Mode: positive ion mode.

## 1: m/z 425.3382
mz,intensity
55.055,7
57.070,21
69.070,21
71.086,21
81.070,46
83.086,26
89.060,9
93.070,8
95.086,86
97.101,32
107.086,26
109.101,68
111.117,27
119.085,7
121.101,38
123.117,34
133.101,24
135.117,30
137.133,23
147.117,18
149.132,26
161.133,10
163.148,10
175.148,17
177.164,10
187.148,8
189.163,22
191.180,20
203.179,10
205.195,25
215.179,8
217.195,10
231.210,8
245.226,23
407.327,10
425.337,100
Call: Formula C24H44N2O4 ([M+H]+), rings plus double bonds: 4. No structure assigned. Eluted at 339 s.
Annotated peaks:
- 55.055 = C4H7+
- 57.070 = C4H9+
- 69.070 = C5H9+
- 71.086 = C5H11+
- 81.070 = C6H9+
- 83.086 = C6H11+
- 93.070 = C7H9+
- 95.086 = C7H11+
- 97.101 = C7H13+
- 107.086 = C8H11+
- 109.101 = C8H13+
- 111.117 = C8H15+
- 119.085 = C9H11+
- 123.117 = C9H15+
- 133.101 = C10H13+
- 135.117 = C10H15+
- 137.133 = C10H17+
- 147.117 = C11H15+
- 149.132 = C11H17+
- 161.133 = C12H17+
- 163.148 = C12H19+
- 175.148 = C13H19+
- 177.164 = C13H21+
- 187.148 = C14H19+
- 189.163 = C14H21+
- 191.180 = C14H23+
- 203.179 = C15H23+
- 205.195 = C15H25+
- 215.179 = C16H23+
- 217.195 = C16H25+
- 231.210 = C17H27+ (loss of C7H18N2O4)
- 245.226 = C18H29+ (loss of C6H16N2O4)
- 407.327 = C24H43N2O3+ (loss of H2O)
- 425.337 = C24H45N2O4+ (precursor)

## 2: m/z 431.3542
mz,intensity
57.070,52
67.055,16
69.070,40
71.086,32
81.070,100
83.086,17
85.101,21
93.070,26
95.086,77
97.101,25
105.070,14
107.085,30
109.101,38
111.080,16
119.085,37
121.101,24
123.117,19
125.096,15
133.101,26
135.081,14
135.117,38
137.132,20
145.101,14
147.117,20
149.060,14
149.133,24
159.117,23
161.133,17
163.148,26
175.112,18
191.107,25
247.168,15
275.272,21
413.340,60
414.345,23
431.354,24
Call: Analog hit: Cholestan-3-One | CC(C)CCCC(C)C1CCC2C3CCC4CC(=O)CCC4(C)C3CCC12C | [M+H]+ | delta +43.9898 | +CO2. Formula C28H46O3, [M+H]+. Suggests a carboxyl group added. The scaffold is a hypothesis. Eluted at 312 s.
Annotated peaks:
- 57.070 = C4H9+
- 67.055 = C5H7+
- 69.070 = C5H9+
- 71.086 = C5H11+
- 81.070 = C6H9+
- 83.086 = C6H11+
- 85.101 = C6H13+
- 93.070 = C7H9+
- 95.086 = C7H11+
- 97.101 = C7H13+
- 105.070 = C8H9+
- 107.085 = C8H11+
- 109.101 = C8H13+
- 119.085 = C9H11+
- 123.117 = C9H15+
- 133.101 = C10H13+
- 135.117 = C10H15+
- 137.132 = C10H17+
- 145.101 = C11H13+
- 147.117 = C11H15+
- 149.060 = C9H9O2+
- 149.133 = C11H17+
- 159.117 = C12H15+
- 161.133 = C12H17+
- 163.148 = C12H19+
- 191.107 = C12H15O2+
- 247.168 = C16H23O2+ (loss of C12H24O)
- 431.354 = C28H47O3+ (precursor)

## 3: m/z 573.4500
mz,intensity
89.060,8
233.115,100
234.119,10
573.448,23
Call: No annotation. Eluted at 397 s.

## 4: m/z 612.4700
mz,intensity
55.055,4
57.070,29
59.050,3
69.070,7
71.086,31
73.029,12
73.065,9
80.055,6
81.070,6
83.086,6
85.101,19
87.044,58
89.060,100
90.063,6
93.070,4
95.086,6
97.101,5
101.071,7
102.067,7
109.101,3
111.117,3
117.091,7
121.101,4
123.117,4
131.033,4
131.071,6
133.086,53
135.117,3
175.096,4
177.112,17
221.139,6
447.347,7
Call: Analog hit: Polidocanol | CCCCCCCCCCCCOCCOCCOCCOCCOCCOCCOCCOCCOCCO | [M+NH4]+ | delta +12.0000 | +C. Formula C31H62O10, [M+NH4]+. Treat the relationship as a lead only. Eluted at 304 s.
Annotated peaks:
- 55.055 = C4H7+
- 57.070 = C4H9+
- 69.070 = C5H9+
- 71.086 = C5H11+
- 73.065 = C4H9O+
- 81.070 = C6H9+
- 83.086 = C6H11+
- 85.101 = C6H13+
- 87.044 = C4H7O2+
- 89.060 = C4H9O2+
- 95.086 = C7H11+
- 97.101 = C7H13+
- 109.101 = C8H13+
- 111.117 = C8H15+
- 117.091 = C6H13O2+
- 123.117 = C9H15+
- 131.071 = C6H11O3+
- 133.086 = C6H13O3+
- 175.096 = C8H15O4+
- 177.112 = C8H17O4+
- 221.139 = C10H21O5+

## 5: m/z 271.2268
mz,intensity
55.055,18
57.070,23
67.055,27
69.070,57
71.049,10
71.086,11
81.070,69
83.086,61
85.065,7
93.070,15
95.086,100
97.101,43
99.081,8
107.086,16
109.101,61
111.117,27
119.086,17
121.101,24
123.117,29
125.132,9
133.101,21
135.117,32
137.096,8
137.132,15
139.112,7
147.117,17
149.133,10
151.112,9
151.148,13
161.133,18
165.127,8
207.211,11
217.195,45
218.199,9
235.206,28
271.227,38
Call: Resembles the [M+H-H2O]+ spectrum of FA 18:1;O2 (m/z 297.2424); the precursor differs by -C2H2. That gives C16H31O3+. The scaffold is a hypothesis. Eluted at 247 s.
Annotated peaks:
- 55.055 = C4H7+
- 57.070 = C4H9+
- 67.055 = C5H7+
- 69.070 = C5H9+
- 71.049 = C4H7O+
- 71.086 = C5H11+
- 81.070 = C6H9+ (loss of C10H22O3)
- 83.086 = C6H11+ (loss of C10H20O3)
- 85.065 = C5H9O+ (loss of C11H22O2)
- 93.070 = C7H9+ (loss of C9H22O3)
- 95.086 = C7H11+ (loss of C9H20O3)
- 97.101 = C7H13+ (loss of C9H18O3)
- 99.081 = C6H11O+ (loss of C10H20O2)
- 107.086 = C8H11+ (loss of C8H20O3)
- 109.101 = C8H13+ (loss of C8H18O3)
- 111.117 = C8H15+ (loss of C8H16O3)
- 119.086 = C9H11+ (loss of C7H20O3)
- 123.117 = C9H15+ (loss of C7H16O3)
- 125.132 = C9H17+ (loss of C7H14O3)
- 133.101 = C10H13+ (loss of C6H18O3)
- 135.117 = C10H15+ (loss of C6H16O3)
- 137.132 = C10H17+ (loss of C6H14O3)
- 139.112 = C9H15O+ (loss of C7H16O2)
- 147.117 = C11H15+ (loss of C5H16O3)
- 149.133 = C11H17+ (loss of C5H14O3)
- 151.148 = C11H19+ (loss of C5H12O3)
- 235.206 = C16H27O+ (loss of 2 H2O)
- 271.227 = C16H31O3+ (precursor)

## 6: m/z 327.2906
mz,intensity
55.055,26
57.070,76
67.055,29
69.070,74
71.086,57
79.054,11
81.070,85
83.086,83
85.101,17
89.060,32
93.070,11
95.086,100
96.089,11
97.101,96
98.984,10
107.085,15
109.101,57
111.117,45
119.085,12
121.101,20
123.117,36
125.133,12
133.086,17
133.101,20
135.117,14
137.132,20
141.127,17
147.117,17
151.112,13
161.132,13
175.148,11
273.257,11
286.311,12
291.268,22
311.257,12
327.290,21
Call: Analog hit: 9,10-Dihydroxystearic acid | CCCCCCCCC(O)C(O)CCCCCCCC(=O)O | [M+H-H2O]+ | delta +28.0313 | +C2H4. Ion formula C20H39O3+. Suggests C2H4 more (chain two carbons longer, or two methyls). The link is tentative. Eluted at 299 s.
Annotated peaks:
- 55.055 = C4H7+
- 57.070 = C4H9+
- 67.055 = C5H7+
- 69.070 = C5H9+
- 71.086 = C5H11+
- 81.070 = C6H9+
- 83.086 = C6H11+
- 85.101 = C6H13+
- 95.086 = C7H11+
- 97.101 = C7H13+
- 109.101 = C8H13+
- 111.117 = C8H15+
- 123.117 = C9H15+
- 125.133 = C9H17+
- 133.101 = C10H13+ (loss of C10H26O3)
- 137.132 = C10H17+ (loss of C10H22O3)
- 141.127 = C9H17O+ (loss of C11H22O2)
- 147.117 = C11H15+ (loss of C9H24O3)
- 161.132 = C12H17+ (loss of C8H22O3)
- 175.148 = C13H19+ (loss of C7H20O3)
- 273.257 = C20H33+ (loss of 3 H2O)
- 291.268 = C20H35O+ (loss of 2 H2O)
- 327.290 = C20H39O3+ (precursor)

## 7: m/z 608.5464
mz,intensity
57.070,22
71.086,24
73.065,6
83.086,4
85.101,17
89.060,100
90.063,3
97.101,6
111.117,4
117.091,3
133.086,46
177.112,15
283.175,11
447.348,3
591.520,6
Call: C34H74NO7+; most likely C34H70O7 as [M+NH4]+. No structure assigned. Eluted at 399 s.
Structure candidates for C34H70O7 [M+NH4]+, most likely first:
- CCCCCCCCCCCCCCCCCCCCCCOCCOCCOCCOCCOCCOCCO (in silico) 0.15
- CCCCCCCCCCCCCCCCCCCCCOCC(C)OCCOCCOCCOCCOCCO (in silico) 0.03
- CCCCCCCCCCCCCCCCCCCCOCC(C)OCC(C)OCCOCCOCCOCCO (in silico) 0.03
- something else 0.79
Annotated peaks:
- 57.070 = C4H9+
- 71.086 = C5H11+
- 73.065 = C4H9O+
- 83.086 = C6H11+
- 85.101 = C6H13+
- 97.101 = C7H13+
- 111.117 = C8H15+
- 283.175 = C12H27O7+
- 591.520 = C34H71O7+ (loss of NH3)

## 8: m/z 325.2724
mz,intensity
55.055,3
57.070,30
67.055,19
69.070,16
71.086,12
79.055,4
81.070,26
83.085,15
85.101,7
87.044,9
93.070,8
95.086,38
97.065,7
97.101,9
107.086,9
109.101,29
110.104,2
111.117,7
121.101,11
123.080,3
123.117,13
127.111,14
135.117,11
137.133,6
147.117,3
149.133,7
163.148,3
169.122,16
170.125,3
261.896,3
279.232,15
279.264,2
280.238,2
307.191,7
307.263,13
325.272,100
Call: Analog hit: FA 16:1 | [M+H]+ | delta +70.0419 | +C4H6O. So [M+H]+ of C20H36O3. The scaffold is a hypothesis. Eluted at 310 s.
Annotated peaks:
- 55.055 = C4H7+
- 57.070 = C4H9+
- 67.055 = C5H7+
- 69.070 = C5H9+
- 71.086 = C5H11+
- 79.055 = C6H7+
- 81.070 = C6H9+
- 83.085 = C6H11+
- 85.101 = C6H13+
- 93.070 = C7H9+
- 95.086 = C7H11+
- 97.065 = C6H9O+
- 97.101 = C7H13+
- 107.086 = C8H11+
- 109.101 = C8H13+
- 111.117 = C8H15+
- 123.117 = C9H15+
- 127.111 = C8H15O+ (loss of C12H22O2)
- 135.117 = C10H15+ (loss of C10H22O3)
- 137.133 = C10H17+ (loss of C10H20O3)
- 149.133 = C11H17+ (loss of C9H20O3)
- 163.148 = C12H19+ (loss of C8H18O3)
- 169.122 = C10H17O2+ (loss of C10H20O)
- 307.263 = C20H35O2+ (loss of H2O)
- 325.272 = C20H37O3+ (precursor)

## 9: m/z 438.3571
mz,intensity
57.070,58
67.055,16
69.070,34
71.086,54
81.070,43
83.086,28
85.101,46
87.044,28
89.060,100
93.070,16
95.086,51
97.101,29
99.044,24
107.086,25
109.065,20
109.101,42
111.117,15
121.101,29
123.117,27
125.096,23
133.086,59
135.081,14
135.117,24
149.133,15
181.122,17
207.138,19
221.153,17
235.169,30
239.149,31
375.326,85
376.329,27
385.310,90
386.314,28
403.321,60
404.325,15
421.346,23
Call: C26H48NO4+; most likely C26H44O4 as [M+NH4]+. No structure assigned. Eluted at 312 s.
Annotated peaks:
- 57.070 = C4H9+
- 67.055 = C5H7+
- 69.070 = C5H9+
- 71.086 = C5H11+
- 81.070 = C6H9+
- 83.086 = C6H11+
- 85.101 = C6H13+
- 87.044 = C4H7O2+
- 93.070 = C7H9+
- 95.086 = C7H11+
- 97.101 = C7H13+
- 99.044 = C5H7O2+
- 107.086 = C8H11+
- 109.065 = C7H9O+
- 109.101 = C8H13+
- 111.117 = C8H15+
- 123.117 = C9H15+
- 125.096 = C8H13O+
- 135.081 = C9H11O+
- 135.117 = C10H15+
- 149.133 = C11H17+
- 181.122 = C11H17O2+
- 207.138 = C13H19O2+
- 221.153 = C14H21O2+
- 235.169 = C15H23O2+
- 375.326 = C25H43O2+ (loss of CH5NO2)
- 385.310 = C26H41O2+ (loss of 2 H2O + NH3)
- 403.321 = C26H43O3+ (loss of H2O + NH3)

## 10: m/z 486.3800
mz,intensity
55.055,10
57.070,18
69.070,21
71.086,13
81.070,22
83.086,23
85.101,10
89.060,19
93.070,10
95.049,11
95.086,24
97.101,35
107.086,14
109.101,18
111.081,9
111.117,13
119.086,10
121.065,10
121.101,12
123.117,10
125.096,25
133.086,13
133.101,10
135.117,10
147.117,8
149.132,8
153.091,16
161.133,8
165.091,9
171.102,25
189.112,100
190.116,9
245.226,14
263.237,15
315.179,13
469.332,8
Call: C27H52NO6+; most likely C27H48O6 as [M+NH4]+. No structure assigned. Eluted at 296 s.
Annotated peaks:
- 55.055 = C4H7+
- 57.070 = C4H9+
- 69.070 = C5H9+
- 71.086 = C5H11+
- 81.070 = C6H9+
- 83.086 = C6H11+
- 85.101 = C6H13+
- 93.070 = C7H9+
- 95.049 = C6H7O+
- 95.086 = C7H11+
- 97.101 = C7H13+
- 107.086 = C8H11+
- 109.101 = C8H13+
- 111.081 = C7H11O+
- 111.117 = C8H15+
- 119.086 = C9H11+
- 121.065 = C8H9O+
- 123.117 = C9H15+
- 125.096 = C8H13O+
- 133.101 = C10H13+
- 135.117 = C10H15+
- 147.117 = C11H15+
- 149.132 = C11H17+
- 153.091 = C9H13O2+
- 161.133 = C12H17+
- 165.091 = C10H13O2+
- 171.102 = C9H15O3+
- 189.112 = C9H17O4+
- 245.226 = C18H29+
- 263.237 = C18H31O+
- 315.179 = C16H27O6+ (loss of C11H25N)

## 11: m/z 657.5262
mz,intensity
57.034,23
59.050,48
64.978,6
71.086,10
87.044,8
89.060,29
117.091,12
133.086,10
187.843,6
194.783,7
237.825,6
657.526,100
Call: C36H74NaO8+; most likely C36H74O8 as [M+Na]+. No structure assigned. Another ion of the same compound would help confirm this. Eluted at 400 s.
Annotated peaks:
- 57.034 = C3H5O+
- 59.050 = C3H7O+
- 71.086 = C5H11+
- 87.044 = C4H7O2+
- 117.091 = C6H13O2+
- 657.526 = C36H74NaO8+ (precursor)

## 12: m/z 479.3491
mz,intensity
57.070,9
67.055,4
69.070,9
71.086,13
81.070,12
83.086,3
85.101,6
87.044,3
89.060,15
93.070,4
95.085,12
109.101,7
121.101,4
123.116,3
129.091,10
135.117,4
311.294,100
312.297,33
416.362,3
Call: C30H48NaO3+; most likely C30H48O3 as [M+Na]+. No structure assigned. Eluted at 336 s.
Structure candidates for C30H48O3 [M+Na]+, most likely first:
- Testosterone undecanoate, CCCCCCCCCCC(=O)OC1CCC2C3CCC4=CC(=O)CCC4(C)C3CCC12C 0.41
- Nandrolone laurate, CCCCCCCCCCCC(=O)OC1CCC2C3CCC4=CC(=O)CCC4C3CCC12C 0.22
- CC(=CCC(=O)C1=C(C)C(=O)C(C)=C(C)C1=O)CCCC(C)CCCC(C)CCCC(C)C 0.07
- CC(C)CCCC(C)C1CCC2C3CCC4CC5(CCC4(C)C3CCC12C)CC(=O)OC5=O 0.04
- something else 0.26
Annotated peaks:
- 57.070 = C4H9+
- 69.070 = C5H9+
- 71.086 = C5H11+
- 81.070 = C6H9+
- 85.101 = C6H13+
- 95.085 = C7H11+
- 109.101 = C8H13+
- 129.091 = C7H13O2+
- 311.294 = C20H39O2+ (loss of C10H9NaO)

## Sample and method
Source: Homo sapiens
MS platform: Q Exactive
Sample: time: day 7; method: C18 reverse phase, positive ESI, Q Exactive; material: oral cavity swab; extract: ethanol-water (9:1)
MassIVE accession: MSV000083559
